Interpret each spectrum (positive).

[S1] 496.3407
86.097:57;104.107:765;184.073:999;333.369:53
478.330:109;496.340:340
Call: Lipid: LPC 16:0 (C24H50NO7P, [M+H]+). RT 6.1 min.
Fragment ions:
  496.340 C24H51NO7P+ (precursor)
  478.330 C24H49NO6P+
  184.073 C5H15NO4P+
  104.107 C5H14NO+
  86.097 C5H12N+

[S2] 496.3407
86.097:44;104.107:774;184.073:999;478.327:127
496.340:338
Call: lysophosphatidylcholine; LPC 16:0; C24H50NO7P; [M+H]+. RT 6.1 min.
Fragment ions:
  496.340 C24H51NO7P+ (precursor)
  184.073 C5H15NO4P+
  104.107 C5H14NO+
  86.097 C5H12N+

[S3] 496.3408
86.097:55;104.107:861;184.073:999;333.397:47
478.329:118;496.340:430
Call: Fragments are those of a lysophosphatidylcholine. Mass fits LPC 16:0, C24H50NO7P, as [M+H]+. RT 6.0 min.
Fragment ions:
  496.340 C24H51NO7P+ (precursor)
  478.329 C24H49NO6P+
  184.073 C5H15NO4P+
  104.107 C5H14NO+
  86.097 C5H12N+

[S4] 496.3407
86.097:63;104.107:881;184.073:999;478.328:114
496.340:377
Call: Lipid: LPC 16:0 (C24H50NO7P, [M+H]+). RT 6.2 min.
Fragment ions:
  496.340 C24H51NO7P+ (precursor)
  184.073 C5H15NO4P+
  104.107 C5H14NO+
  86.097 C5H12N+

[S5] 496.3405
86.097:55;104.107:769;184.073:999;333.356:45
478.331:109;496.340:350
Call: [M+H]+ of LPC 16:0, C24H50NO7P (rule-based lipid annotation). RT 6.2 min.
Fragment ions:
  496.340 C24H51NO7P+ (precursor)
  478.331 C24H49NO6P+
  184.073 C5H15NO4P+
  104.107 C5H14NO+
  86.097 C5H12N+

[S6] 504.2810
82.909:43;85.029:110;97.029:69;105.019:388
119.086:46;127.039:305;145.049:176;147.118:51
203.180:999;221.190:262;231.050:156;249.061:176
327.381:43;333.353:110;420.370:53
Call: Likely formula C24H38O10 ([M+NH4]+, ion C24H42NO10+). Likely class: Prenol lipids. Confidence 0.95. RT 6.2 min.
Fragment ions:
  249.061 C9H13O8+
  231.050 C9H11O7+
  221.190 C15H25O+
  203.180 C15H23+
  147.118 C11H15+
  145.049 C6H9O4+
  127.039 C6H7O3+
  119.086 C9H11+
  105.019 C3H5O4+
  97.029 C5H5O2+
  85.029 C4H5O2+

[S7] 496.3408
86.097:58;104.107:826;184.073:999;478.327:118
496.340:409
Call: LPC 16:0, C24H50NO7P, [M+H]+; lysophosphatidylcholine by its class-specific fragments. The spectrum gives chain length, not branching or attachment site. RT 6.1 min.
Fragment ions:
  496.340 C24H51NO7P+ (precursor)
  184.073 C5H15NO4P+
  104.107 C5H14NO+
  86.097 C5H12N+

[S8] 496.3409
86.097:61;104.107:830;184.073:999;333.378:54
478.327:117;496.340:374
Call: lysophosphatidylcholine; LPC 16:0; C24H50NO7P; [M+H]+. RT 6.1 min.
Fragment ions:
  496.340 C24H51NO7P+ (precursor)
  184.073 C5H15NO4P+
  104.107 C5H14NO+
  86.097 C5H12N+

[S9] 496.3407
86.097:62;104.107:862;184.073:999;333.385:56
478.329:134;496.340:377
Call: Level 3: LPC 16:0 | C24H50NO7P | [M+H]+. RT 6.1 min.
Fragment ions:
  496.340 C24H51NO7P+ (precursor)
  184.073 C5H15NO4P+
  104.107 C5H14NO+
  86.097 C5H12N+

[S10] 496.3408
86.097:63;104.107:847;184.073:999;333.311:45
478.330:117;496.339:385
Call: Level 3: LPC 16:0 | C24H50NO7P | [M+H]+. RT 6.1 min.
Fragment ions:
  496.339 C24H51NO7P+ (precursor)
  478.330 C24H49NO6P+
  184.073 C5H15NO4P+
  104.107 C5H14NO+
  86.097 C5H12N+

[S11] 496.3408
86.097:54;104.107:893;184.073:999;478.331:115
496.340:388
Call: LPC 16:0, C24H50NO7P, [M+H]+; lysophosphatidylcholine by its class-specific fragments. Branching and the place of the chain on the backbone are not determined. RT 6.1 min.
Fragment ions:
  496.340 C24H51NO7P+ (precursor)
  478.331 C24H49NO6P+
  184.073 C5H15NO4P+
  104.107 C5H14NO+
  86.097 C5H12N+

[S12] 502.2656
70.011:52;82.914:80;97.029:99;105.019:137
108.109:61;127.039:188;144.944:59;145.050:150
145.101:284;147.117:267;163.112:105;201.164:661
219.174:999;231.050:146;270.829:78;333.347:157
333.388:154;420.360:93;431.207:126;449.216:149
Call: Likely formula C24H36O10 ([M+NH4]+, ion C24H40NO10+). Confidence 0.98. RT 6.1 min.
Fragment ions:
  431.207 C24H31O7+
  231.050 C9H11O7+
  219.174 C15H23O+
  201.164 C15H21+
  163.112 C11H15O+
  147.117 C11H15+
  145.101 C11H13+
  145.050 C6H9O4+
  127.039 C6H7O3+
  105.019 C3H5O4+
  97.029 C5H5O2+

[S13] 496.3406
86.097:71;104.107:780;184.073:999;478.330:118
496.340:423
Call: LPC 16:0, C24H50NO7P, [M+H]+; lysophosphatidylcholine by its class-specific fragments. RT 6.2 min.
Fragment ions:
  496.340 C24H51NO7P+ (precursor)
  478.330 C24H49NO6P+
  184.073 C5H15NO4P+
  104.107 C5H14NO+
  86.097 C5H12N+

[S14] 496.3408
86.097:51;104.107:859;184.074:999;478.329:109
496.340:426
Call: lysophosphatidylcholine; LPC 16:0; C24H50NO7P; [M+H]+. RT 6.0 min.
Fragment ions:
  496.340 C24H51NO7P+ (precursor)
  478.329 C24H49NO6P+
  184.074 C5H15NO4P+
  104.107 C5H14NO+
  86.097 C5H12N+

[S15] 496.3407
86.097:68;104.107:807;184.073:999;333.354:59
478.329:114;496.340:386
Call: LPC 16:0, C24H50NO7P, [M+H]+; lysophosphatidylcholine by its class-specific fragments. RT 6.2 min.
Fragment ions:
  496.340 C24H51NO7P+ (precursor)
  478.329 C24H49NO6P+
  184.073 C5H15NO4P+
  104.107 C5H14NO+
  86.097 C5H12N+

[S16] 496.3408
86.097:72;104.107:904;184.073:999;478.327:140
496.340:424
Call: lysophosphatidylcholine; LPC 16:0; C24H50NO7P; [M+H]+. RT 6.1 min.
Fragment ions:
  496.340 C24H51NO7P+ (precursor)
  184.073 C5H15NO4P+
  104.107 C5H14NO+
  86.097 C5H12N+

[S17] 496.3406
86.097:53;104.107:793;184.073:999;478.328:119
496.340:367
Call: lysophosphatidylcholine; LPC 16:0; C24H50NO7P; [M+H]+. RT 6.1 min.
Fragment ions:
  496.340 C24H51NO7P+ (precursor)
  184.073 C5H15NO4P+
  104.107 C5H14NO+
  86.097 C5H12N+

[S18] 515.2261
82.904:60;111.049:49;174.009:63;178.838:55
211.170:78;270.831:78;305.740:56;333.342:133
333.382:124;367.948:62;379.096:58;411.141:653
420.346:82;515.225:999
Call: No annotation. RT 6.2 min.

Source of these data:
Organism or sample type: Schoenoplectus pungens
Instrument: Orbitrap Fusion
Sample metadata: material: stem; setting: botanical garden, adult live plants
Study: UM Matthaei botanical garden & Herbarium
Tags: Plant peptides
